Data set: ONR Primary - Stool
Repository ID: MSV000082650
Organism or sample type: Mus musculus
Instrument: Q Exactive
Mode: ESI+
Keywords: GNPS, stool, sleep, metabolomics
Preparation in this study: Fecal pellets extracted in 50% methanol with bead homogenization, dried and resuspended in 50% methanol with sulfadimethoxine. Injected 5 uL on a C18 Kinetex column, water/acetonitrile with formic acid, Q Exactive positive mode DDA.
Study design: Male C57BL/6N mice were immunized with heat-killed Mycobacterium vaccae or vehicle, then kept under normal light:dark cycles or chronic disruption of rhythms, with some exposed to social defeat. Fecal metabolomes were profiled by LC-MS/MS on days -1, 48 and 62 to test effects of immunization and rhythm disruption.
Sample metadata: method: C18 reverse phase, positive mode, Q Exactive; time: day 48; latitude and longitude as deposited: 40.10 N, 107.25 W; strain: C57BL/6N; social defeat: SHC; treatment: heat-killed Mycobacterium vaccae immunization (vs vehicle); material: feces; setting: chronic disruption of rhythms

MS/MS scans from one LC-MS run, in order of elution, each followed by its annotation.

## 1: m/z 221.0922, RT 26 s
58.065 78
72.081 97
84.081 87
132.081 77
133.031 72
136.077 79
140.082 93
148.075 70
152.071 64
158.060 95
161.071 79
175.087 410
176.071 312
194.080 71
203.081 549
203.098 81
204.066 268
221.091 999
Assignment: Ion formula C11H13N2O3+; adduct and structure open. Estimated probability 1.00.
Chance of each structure for C11H12N2O3 [M+H]+: Oxindolylalanine, NC(CC1C(=O)Nc2ccccc21)C(=O)O 0.06; 5-hydroxy-l-tryptophan, NC(Cc1c[nH]c2ccc(O)cc12)C(=O)O 0.04; other 0.90
Fragment ions: 221.091 C11H13N2O3+ precursor; 204.066 C11H10NO3+ (NH3 lost); 203.081 C11H11N2O2+ (H2O lost); 194.080 C10H12NO3+ (HCN lost); 176.071 C10H10NO2+ (CH3NO lost); 175.087 C10H11N2O+ (CH2O2 lost); 161.071 C9H9N2O+ (C2H4O2 lost); 158.060 C10H8NO+ (CH5NO2 lost); 152.071 C8H10NO2+ (C3H3NO lost); 136.077 C8H10NO+ (C3H3NO2 lost); 132.081 C9H10N+ (C2H3NO3 lost); 84.081 C5H10N+; 58.065 C3H8N+

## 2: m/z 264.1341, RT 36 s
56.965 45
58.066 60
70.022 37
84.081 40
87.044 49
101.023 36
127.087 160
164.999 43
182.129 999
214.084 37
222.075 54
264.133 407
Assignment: Level 4: C13H17N3O3 | [M+H]+.
Fragment ions: 264.133 C13H18N3O3+ precursor; 182.129 C9H16N3O+ (C4H2O2 lost); 127.087 C6H11N2O+; 87.044 C4H7O2+; 84.081 C5H10N+; 58.066 C3H8N+

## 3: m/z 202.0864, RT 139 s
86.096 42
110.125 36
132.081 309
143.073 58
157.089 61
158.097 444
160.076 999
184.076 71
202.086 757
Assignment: Ion formula C12H12NO2+; adduct and structure open. Estimated probability 0.99.
Fragment ions: 202.086 C12H12NO2+ precursor; 184.076 C12H10NO+ (H2O lost); 160.076 C10H10NO+ (C2H2O lost); 158.097 C11H12N+ (CO2 lost); 132.081 C9H10N+ (C3H2O2 lost)

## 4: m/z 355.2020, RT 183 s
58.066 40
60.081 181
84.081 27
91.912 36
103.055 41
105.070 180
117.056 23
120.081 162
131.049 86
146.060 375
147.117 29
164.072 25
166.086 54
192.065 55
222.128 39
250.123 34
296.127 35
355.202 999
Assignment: Ion C21H27N2O3+, likely [M]+ of C21H27N2O3; structure open. Likely class: Carboxylic acids and derivatives. Estimated probability 0.91.
Chance of each structure for C21H27N2O3 [M]+: C[N+](C)(C)C(Cc1ccccc1)C(=O)NC(Cc1ccccc1)C(=O)O (in silico) 0.22; other 0.78
Fragment ions: 355.202 C21H27N2O3+ precursor; 296.127 C18H18NO3+ (C3H9N lost); 250.123 C17H16NO+; 222.128 C16H16N+; 192.065 C10H10NO3+; 166.086 C9H12NO2+; 147.117 C11H15+; 146.060 C9H8NO+; 131.049 C9H7O+; 120.081 C8H10N+; 117.056 C5H9O3+; 105.070 C8H9+; 103.055 C8H7+; 84.081 C5H10N+; 60.081 C3H10N+; 58.066 C3H8N+

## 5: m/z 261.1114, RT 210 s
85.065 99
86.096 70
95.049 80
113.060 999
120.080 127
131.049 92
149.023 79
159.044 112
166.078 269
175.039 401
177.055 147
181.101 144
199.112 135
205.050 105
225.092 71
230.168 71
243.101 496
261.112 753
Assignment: The ion is best explained as C15H17O4+.
Fragment ions: 261.112 C15H17O4+ precursor; 243.101 C15H15O3+ (H2O lost); 225.092 C15H13O2+ (2 H2O lost); 205.050 C11H9O4+ (C4H8 lost); 199.112 C14H15O+ (CH2O3 lost); 181.101 C14H13+ (CH4O4 lost); 177.055 C10H9O3+ (C5H8O lost); 175.039 C10H7O3+ (C5H10O lost); 166.078 C13H10+•; 159.044 C10H7O2+; 149.023 C8H5O3+; 131.049 C9H7O+; 113.060 C6H9O2+; 95.049 C6H7O+; 85.065 C5H9O+

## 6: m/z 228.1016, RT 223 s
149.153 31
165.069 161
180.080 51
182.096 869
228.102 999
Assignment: Ion formula C14H14NO2+; adduct and structure open. Estimated probability 1.00.
Fragment ions: 228.102 C14H14NO2+ precursor; 182.096 C13H12N+ (CH2O2 lost); 180.080 C13H10N+ (CH4O2 lost); 165.069 C13H9+ (CH5NO2 lost)

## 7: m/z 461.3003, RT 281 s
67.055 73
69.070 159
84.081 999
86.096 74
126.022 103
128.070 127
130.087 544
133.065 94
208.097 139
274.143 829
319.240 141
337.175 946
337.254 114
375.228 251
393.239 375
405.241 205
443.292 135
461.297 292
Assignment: Ion C26H41N2O5+, likely [M+H]+ of C26H40N2O5; structure open. Estimated probability 0.87.
Fragment ions: 461.297 C26H41N2O5+ precursor; 443.292 C26H39N2O4+ (H2O lost); 393.239 C21H33N2O5+ (C5H8 lost); 375.228 C21H31N2O4+ (C5H10O lost); 337.254 C24H33O+; 337.175 C17H25N2O5+; 274.143 C16H20NO3+; 208.097 C11H14NO3+; 133.065 C9H9O+; 130.087 C6H12NO2+; 128.070 C6H10NO2+; 86.096 C5H12N+; 84.081 C5H10N+; 69.070 C5H9+; 67.055 C5H7+

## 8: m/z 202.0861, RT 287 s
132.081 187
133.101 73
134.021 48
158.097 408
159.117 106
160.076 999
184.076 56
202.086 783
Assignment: Ion formula C12H12NO2+; adduct and structure open. Estimated probability 0.99.
Fragment ions: 202.086 C12H12NO2+ precursor; 184.076 C12H10NO+ (H2O lost); 160.076 C10H10NO+ (C2H2O lost); 158.097 C11H12N+ (CO2 lost); 132.081 C9H10N+ (C3H2O2 lost)
